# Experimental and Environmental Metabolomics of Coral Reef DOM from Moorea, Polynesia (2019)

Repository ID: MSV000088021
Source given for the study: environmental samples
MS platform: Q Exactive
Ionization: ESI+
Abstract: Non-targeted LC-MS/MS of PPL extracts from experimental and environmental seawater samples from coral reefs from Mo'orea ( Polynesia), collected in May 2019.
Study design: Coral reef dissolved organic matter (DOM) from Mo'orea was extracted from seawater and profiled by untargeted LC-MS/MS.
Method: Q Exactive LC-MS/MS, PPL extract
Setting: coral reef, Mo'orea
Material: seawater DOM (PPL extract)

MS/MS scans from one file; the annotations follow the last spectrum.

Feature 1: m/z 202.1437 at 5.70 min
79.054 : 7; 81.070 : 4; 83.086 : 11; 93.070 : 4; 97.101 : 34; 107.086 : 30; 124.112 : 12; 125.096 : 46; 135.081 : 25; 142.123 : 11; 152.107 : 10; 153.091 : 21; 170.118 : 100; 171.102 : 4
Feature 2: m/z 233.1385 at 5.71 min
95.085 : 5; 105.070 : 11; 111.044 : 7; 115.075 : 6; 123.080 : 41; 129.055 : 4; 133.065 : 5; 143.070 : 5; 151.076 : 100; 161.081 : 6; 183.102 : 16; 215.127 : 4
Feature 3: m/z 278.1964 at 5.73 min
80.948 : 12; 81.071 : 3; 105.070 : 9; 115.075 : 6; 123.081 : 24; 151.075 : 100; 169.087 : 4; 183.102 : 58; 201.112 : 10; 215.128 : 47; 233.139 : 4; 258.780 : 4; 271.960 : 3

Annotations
1 (202.1437): Ion formula C10H20NO3+; adduct and structure open. Class: Fatty Acyls.
Annotated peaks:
  m/z 79.054 C6H7+
  m/z 83.086 C6H11+
  m/z 93.070 C7H9+
  m/z 97.101 C7H13+
  m/z 107.086 C8H11+ loss of C2H9NO3
  m/z 124.112 C8H14N+ loss of C2H6O3
  m/z 125.096 C8H13O+ loss of C2H7NO2
  m/z 135.081 C9H11O+ loss of CH9NO2
  m/z 142.123 C8H16NO+ loss of C2H4O2
  m/z 152.107 C9H14NO+ loss of CH6O2
  m/z 153.091 C9H13O2+ loss of CH7NO
  m/z 170.118 C9H16NO2+ loss of CH4O
2 (233.1385): C11H21O5+; most likely C11H20O5 as [M+H]+. No structure assigned.
Annotated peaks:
  m/z 95.085 C7H11+
  m/z 105.070 C8H9+
  m/z 111.044 C6H7O2+
  m/z 115.075 C6H11O2+
  m/z 123.080 C8H11O+
  m/z 133.065 C9H9O+
  m/z 143.070 C7H11O3+ loss of C4H10O2
  m/z 151.076 C9H11O2+ loss of C2H10O3
  m/z 161.081 C7H13O4+ loss of C4H8O
  m/z 183.102 C10H15O3+ loss of CH6O2
3 (278.1964): Ion formula C13H28NO5+; adduct and structure open.
Annotated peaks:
  m/z 105.070 C8H9+
  m/z 115.075 C6H11O2+
  m/z 123.081 C8H11O+
  m/z 151.075 C9H11O2+
  m/z 183.102 C10H15O3+ loss of C3H13NO2
  m/z 201.112 C10H17O4+ loss of C3H11NO
  m/z 215.128 C11H19O4+ loss of C2H9NO
